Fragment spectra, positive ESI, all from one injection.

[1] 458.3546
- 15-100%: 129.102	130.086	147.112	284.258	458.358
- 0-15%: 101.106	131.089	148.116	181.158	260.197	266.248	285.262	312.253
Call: Likely formula C24H47N3O5 ([M+H]+, ion C24H48N3O5+). Retention 472 s.
Structure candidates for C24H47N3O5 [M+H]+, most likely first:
  CCCCCCCCCC(O)CC(=O)NC(C(=O)NC(CCCCN)C(=O)O)C(C)CC (in silico) 0.09
  CCCCCCCCCC(O)CC(=O)NC(CC(C)C)C(=O)NC(CCCCN)C(=O)O (in silico) 0.06
  not listed 0.85
Peak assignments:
  129.102: C6H13N2O+
  130.086: C6H12NO2+
  147.112: C6H15N2O2+
  260.197: C12H26N3O3+ loss of C12H22O2
  266.248: C17H32NO+ loss of C7H16N2O4
  284.258: C17H34NO2+ loss of C7H14N2O3
  312.253: C18H34NO3+ loss of C6H14N2O2
  458.358: C24H48N3O5+ (precursor)

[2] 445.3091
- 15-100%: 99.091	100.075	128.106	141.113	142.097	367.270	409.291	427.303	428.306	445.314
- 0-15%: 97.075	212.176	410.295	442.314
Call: Ion formula C20H41N6O5+; adduct and structure open. This ion alone may not settle the call. Retention 295 s.
Peak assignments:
  97.075: C5H9N2+
  99.091: C5H11N2+
  100.075: C5H10NO+
  128.106: C7H14NO+
  141.113: C6H13N4+
  142.097: C6H12N3O+
  212.176: C11H22N3O+
  367.270: C19H35N4O3+ loss of CH6N2O2
  409.291: C20H37N6O3+ loss of 2 H2O
  427.303: C20H39N6O4+ loss of H2O
  445.314: C20H41N6O5+ (precursor)

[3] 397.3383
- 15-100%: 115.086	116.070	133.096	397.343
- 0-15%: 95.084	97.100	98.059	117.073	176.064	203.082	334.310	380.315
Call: Level 3: related to FA 19:2 amide of ornithine, with -C (-12.0000 Da). Formula C23H44N2O3, [M+H]+. Retention 619 s.
Peak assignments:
  95.084: C7H11+
  97.100: C7H13+
  98.059: C5H8NO+
  115.086: C5H11N2O+
  116.070: C5H10NO2+
  133.096: C5H13N2O2+
  334.310: C22H40NO+ loss of CH5NO2
  380.315: C23H42NO3+ loss of NH3
  397.343: C23H45N2O3+ (precursor)

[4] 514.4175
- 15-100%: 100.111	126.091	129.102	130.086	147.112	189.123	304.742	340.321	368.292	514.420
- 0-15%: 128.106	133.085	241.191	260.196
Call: Likely formula C28H55N3O5 ([M+H]+, ion C28H56N3O5+). Class: Polypeptides. Retention 583 s.
Structure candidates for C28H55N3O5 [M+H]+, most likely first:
  CCCCCCCCCCCCCC(O)CC(=O)NC(C(=O)NC(CCCCN)C(=O)O)C(C)CC (in silico) 0.10
  CCCCCCCCCCCCCC(O)CC(=O)NC(CC(C)C)C(=O)NC(CCCCN)C(=O)O (in silico) 0.04
  not listed 0.86
Peak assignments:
  100.111: C6H14N+
  126.091: C7H12NO+
  128.106: C7H14NO+
  129.102: C6H13N2O+
  130.086: C6H12NO2+
  147.112: C6H15N2O2+
  189.123: C8H17N2O3+
  340.321: C21H42NO2+ loss of C7H14N2O3
  514.420: C28H56N3O5+ (precursor)

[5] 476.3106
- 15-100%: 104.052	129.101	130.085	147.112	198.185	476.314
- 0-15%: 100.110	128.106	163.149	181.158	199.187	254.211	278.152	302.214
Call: Likely formula C23H45N3O5S ([M+H]+, ion C23H46N3O5S+). Class: Carboxylic acids and derivatives. Retention 457 s.
Structure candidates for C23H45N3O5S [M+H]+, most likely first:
  CCCCCCCCCC(O)CC(=O)NC(CCSC)C(=O)NC(CCCCN)C(=O)O (in silico) 0.21
  not listed 0.79
Peak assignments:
  100.110: C6H14N+
  104.052: C4H10NS+
  128.106: C7H14NO+
  129.101: C6H13N2O+
  130.085: C6H12NO2+
  147.112: C6H15N2O2+
  181.158: C12H21O+
  198.185: C12H24NO+
  254.211: C15H28NO2+
  278.152: C11H24N3O3S+ loss of C12H22O2
  302.214: C16H32NO2S+ loss of C7H14N2O3
  476.314: C23H46N3O5S+ (precursor)

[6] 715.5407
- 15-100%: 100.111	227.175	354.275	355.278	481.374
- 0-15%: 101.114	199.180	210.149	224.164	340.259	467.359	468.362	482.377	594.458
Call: Likely formula C40H70N6O5 ([M+H]+, ion C40H71N6O5+). Class: Carboxylic acids and derivatives. Retention 523 s.
Peak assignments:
  100.111: C6H14N+
  199.180: C11H23N2O+
  210.149: C12H20NO2+
  224.164: C13H22NO2+
  227.175: C12H23N2O2+

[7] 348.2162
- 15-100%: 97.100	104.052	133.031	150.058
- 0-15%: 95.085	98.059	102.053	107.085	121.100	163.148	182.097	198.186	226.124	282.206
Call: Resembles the [M+H]+ spectrum of 3-hydroxydecanoyl methionine (CCCCCCCC(O)CC(=O)NC(CCSC)C(=O)O, m/z 320.1890); the precursor differs by +C2H4. So [M+H]+ of C17H33NO4S. Reads as C2H4 more (chain two carbons longer, or two methyls). The formula is firmer than the structure. Retention 556 s.
Peak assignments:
  95.085: C7H11+
  97.100: C7H13+
  98.059: C5H8NO+
  102.053: C4H8NO2+
  104.052: C4H10NS+
  107.085: C8H11+
  121.100: C9H13+
  133.031: C5H9O2S+
  150.058: C5H12NO2S+ loss of C12H22O2
  163.148: C12H19+ loss of C5H15NO4S
  198.186: C12H24NO+ loss of C5H10O3S
  282.206: C16H28NO3+ loss of CH6OS

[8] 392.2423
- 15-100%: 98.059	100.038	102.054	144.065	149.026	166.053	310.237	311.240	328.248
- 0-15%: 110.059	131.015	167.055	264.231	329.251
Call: Likely formula C19H37NO5S ([M+H]+, ion C19H38NO5S+). Retention 544 s.
Structure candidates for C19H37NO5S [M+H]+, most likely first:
  CCCCCCCCCCCC(O)CC(=O)NC(CCS(C)=O)C(=O)O (in silico) 0.21
  not listed 0.79
Peak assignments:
  98.059: C5H8NO+
  100.038: C4H6NO2+
  102.054: C4H8NO2+
  110.059: C6H8NO+
  131.015: C5H7O2S+
  144.065: C6H10NO3+
  149.026: C5H9O3S+
  166.053: C5H12NO3S+
  264.231: C17H30NO+ loss of C2H8O4S
  310.237: C18H32NO3+ loss of CH6O2S
  328.248: C18H34NO4+ loss of CH4OS

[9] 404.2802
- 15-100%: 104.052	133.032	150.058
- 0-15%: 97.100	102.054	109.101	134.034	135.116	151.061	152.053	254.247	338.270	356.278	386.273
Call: Likely formula C21H41NO4S ([M+H]+, ion C21H42NO4S+). Class: Carboxylic acids and derivatives. Retention 698 s.
Peak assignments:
  97.100: C7H13+
  102.054: C4H8NO2+
  104.052: C4H10NS+
  133.032: C5H9O2S+
  150.058: C5H12NO2S+
  152.053: C8H10NS+
  254.247: C16H32NO+ loss of C5H10O3S
  338.270: C20H36NO3+ loss of CH6OS
  386.273: C21H40NO3S+ loss of H2O

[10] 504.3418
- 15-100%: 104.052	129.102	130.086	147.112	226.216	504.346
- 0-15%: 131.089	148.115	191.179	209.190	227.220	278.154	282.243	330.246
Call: Likely formula C25H49N3O5S ([M+H]+, ion C25H50N3O5S+). Class: Polypeptides. Retention 512 s.
Structure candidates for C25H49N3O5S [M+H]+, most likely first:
  CCCCCCCCCCCC(O)CC(=O)NC(CCSC)C(=O)NC(CCCCN)C(=O)O (in silico) 0.21
  not listed 0.79
Peak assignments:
  104.052: C4H10NS+
  129.102: C6H13N2O+
  130.086: C6H12NO2+
  147.112: C6H15N2O2+
  191.179: C14H23+
  209.190: C14H25O+
  226.216: C14H28NO+
  278.154: C11H24N3O3S+
  282.243: C17H32NO2+
  330.246: C18H36NO2S+ loss of C7H14N2O3
  504.346: C25H50N3O5S+ (precursor)

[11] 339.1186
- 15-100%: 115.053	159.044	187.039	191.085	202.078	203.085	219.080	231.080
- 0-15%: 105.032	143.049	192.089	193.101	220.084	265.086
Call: Likely formula C20H18O5 ([M+H]+, ion C20H19O5+). Retention 569 s.
Peak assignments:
  105.032: C7H5O+
  115.053: C9H7+
  143.049: C10H7O+ loss of C10H12O4
  159.044: C10H7O2+ loss of C10H12O3
  187.039: C11H7O3+ loss of C9H12O2
  191.085: C15H11+ loss of C5H8O5
  193.101: C15H13+ loss of C5H6O5
  203.085: C16H11+ loss of C4H8O5
  219.080: C16H11O+ loss of C4H8O4
  231.080: C17H11O+ loss of C3H8O4
  265.086: C17H13O3+ loss of C3H6O2

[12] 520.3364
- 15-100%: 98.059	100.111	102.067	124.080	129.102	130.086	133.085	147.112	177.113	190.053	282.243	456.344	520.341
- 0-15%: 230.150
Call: Likely formula C25H49N3O6S ([M+H]+, ion C25H50N3O6S+). Retention 471 s.
Peak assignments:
  98.059: C5H8NO+
  100.111: C6H14N+
  102.067: C3H8N3O+
  129.102: C6H13N2O+
  130.086: C6H12NO2+
  147.112: C6H15N2O2+
  190.053: C7H12NO3S+
  282.243: C17H32NO2+
  456.344: C24H46N3O5+ loss of CH4OS
  520.341: C25H50N3O6S+ (precursor)

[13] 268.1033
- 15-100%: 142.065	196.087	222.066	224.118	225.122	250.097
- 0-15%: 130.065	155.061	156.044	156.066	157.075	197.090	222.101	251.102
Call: Likely formula C15H13N3O2 ([M+H]+, ion C15H14N3O2+). Class: Indoles and derivatives. Retention 214 s.
Structure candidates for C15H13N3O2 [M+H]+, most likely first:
  O=C(O)c1c(-c2c[nH]c3ccccc23)nc2n1CCC2 (in silico) 0.13
  not listed 0.87
Peak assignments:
  130.065: C9H8N+ loss of C6H6N2O2
  142.065: C10H8N+ loss of C5H6N2O2
  155.061: C10H7N2+ loss of C5H7NO2
  156.044: C10H6NO+ loss of C5H8N2O
  157.075: C10H9N2+ loss of C5H5NO2
  196.087: C12H10N3+ loss of C3H4O2
  222.101: C14H12N3+ loss of CH2O2
  224.118: C14H14N3+ loss of CO2
  250.097: C15H12N3O+ loss of H2O

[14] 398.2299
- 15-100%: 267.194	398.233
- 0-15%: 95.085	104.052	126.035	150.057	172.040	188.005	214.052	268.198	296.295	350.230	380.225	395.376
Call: Likely formula C19H37NO4S ([M+Na]+, ion C19H37NNaO4S+). Class: Carboxylic acids and derivatives. Retention 627 s.
Structure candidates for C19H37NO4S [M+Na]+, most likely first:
  3-hydroxytetradecanoyl methionine, CCCCCCCCCCCC(O)CC(=O)NC(CCSC)C(=O)O (in silico) 0.17
  not listed 0.83
Peak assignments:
  95.085: C7H11+
  104.052: C4H10NS+
  150.057: C5H12NO2S+
  350.230: C18H33NNaO4+ loss of CH4S
  380.225: C19H35NNaO3S+ loss of H2O
  398.233: C19H37NNaO4S+ (precursor)

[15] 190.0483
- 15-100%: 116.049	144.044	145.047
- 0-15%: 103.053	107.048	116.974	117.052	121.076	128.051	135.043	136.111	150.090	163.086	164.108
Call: Likely formula C10H7NO3 ([M+H]+, ion C10H8NO3+). Retention 225 s.
Peak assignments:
  103.053: C8H7+ loss of C2HNO3
  107.048: C7H7O+ loss of C3HNO2
  116.049: C8H6N+ loss of C2H2O3
  135.043: C8H7O2+ loss of C2HNO
  144.044: C9H6NO+ loss of CH2O2

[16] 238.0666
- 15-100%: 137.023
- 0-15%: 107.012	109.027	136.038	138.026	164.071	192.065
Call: Likely formula C11H11NO5 ([M+H]+, ion C11H12NO5+). Class: Carboxylic acids and derivatives. Retention 289 s.
Structure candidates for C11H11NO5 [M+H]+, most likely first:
  CC1OC(c2cccc(O)c2O)=NC1C(=O)O 0.19
  not listed 0.81
Peak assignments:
  109.027: C6H5O2+ loss of C5H7NO3
  137.023: C7H5O3+ loss of C4H7NO2
  192.065: C10H10NO3+ loss of CH2O2

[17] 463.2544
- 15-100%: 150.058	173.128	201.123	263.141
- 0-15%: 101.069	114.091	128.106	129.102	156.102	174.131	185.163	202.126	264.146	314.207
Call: Likely formula C20H38N4O6S ([M+H]+, ion C20H39N4O6S+). Class: Carboxylic acids and derivatives. Retention 316 s.
Structure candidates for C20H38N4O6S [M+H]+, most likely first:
  CSCCC(NC(=O)C(CC(C)C)NC(=O)C(NC(=O)C(N)C(C)O)C(C)C)C(=O)O (in silico) 0.15
  CCC(C)C(NC(=O)C(NC(=O)C(N)C(C)O)C(C)C)C(=O)NC(CCSC)C(=O)O (in silico) 0.05
  not listed 0.80
Peak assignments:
  101.069: C4H9N2O+
  114.091: C6H12NO+
  128.106: C7H14NO+
  150.058: C5H12NO2S+
  173.128: C8H17N2O2+
  201.123: C9H17N2O3+
  263.141: C11H23N2O3S+
  314.207: C15H28N3O4+ loss of C5H11NO2S

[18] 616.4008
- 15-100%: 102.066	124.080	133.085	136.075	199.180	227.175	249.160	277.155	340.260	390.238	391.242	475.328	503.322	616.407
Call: Likely formula C33H53N5O6 ([M+H]+, ion C33H54N5O6+). Retention 579 s.
Peak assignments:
  102.066: C3H8N3O+
  136.075: C8H10NO+
  199.180: C11H23N2O+
  390.238: C21H32N3O4+
  616.407: C33H54N5O6+ (precursor)

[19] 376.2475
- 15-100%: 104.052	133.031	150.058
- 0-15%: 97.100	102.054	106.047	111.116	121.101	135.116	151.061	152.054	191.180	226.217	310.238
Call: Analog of FA 14:1 amide of methionine; mass difference +18.0106, +H2O. That gives C19H38NO4S+. Reads as water added: a hydrated form, or a less dehydrated ion of the same compound. Retention 627 s.
Peak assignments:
  97.100: C7H13+
  102.054: C4H8NO2+
  104.052: C4H10NS+
  106.047: C3H8NO3+
  111.116: C8H15+
  121.101: C9H13+
  133.031: C5H9O2S+
  135.116: C10H15+
  150.058: C5H12NO2S+
  191.180: C14H23+ loss of C5H15NO4S
  310.238: C18H32NO3+ loss of CH6OS

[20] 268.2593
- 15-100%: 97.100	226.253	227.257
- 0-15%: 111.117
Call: Ion formula C17H34NO+; adduct and structure open. Retention 670 s.
Structure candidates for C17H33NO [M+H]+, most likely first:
  CCCCC=CCCCCCCCCCNC(C)=O (in silico) 0.17
  not listed 0.83
Peak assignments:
  97.100: C7H13+ loss of C10H21NO
  111.117: C8H15+ loss of C9H19NO
  226.253: C15H32N+ loss of C2H2O

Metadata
Sample origin: Photorhabdus or Xenorhabdus
Acquired on: impact
Preparation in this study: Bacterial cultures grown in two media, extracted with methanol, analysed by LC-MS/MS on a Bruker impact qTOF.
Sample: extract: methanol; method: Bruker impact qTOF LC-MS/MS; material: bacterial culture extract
Study: PhotoXeno Thai screen
Keywords: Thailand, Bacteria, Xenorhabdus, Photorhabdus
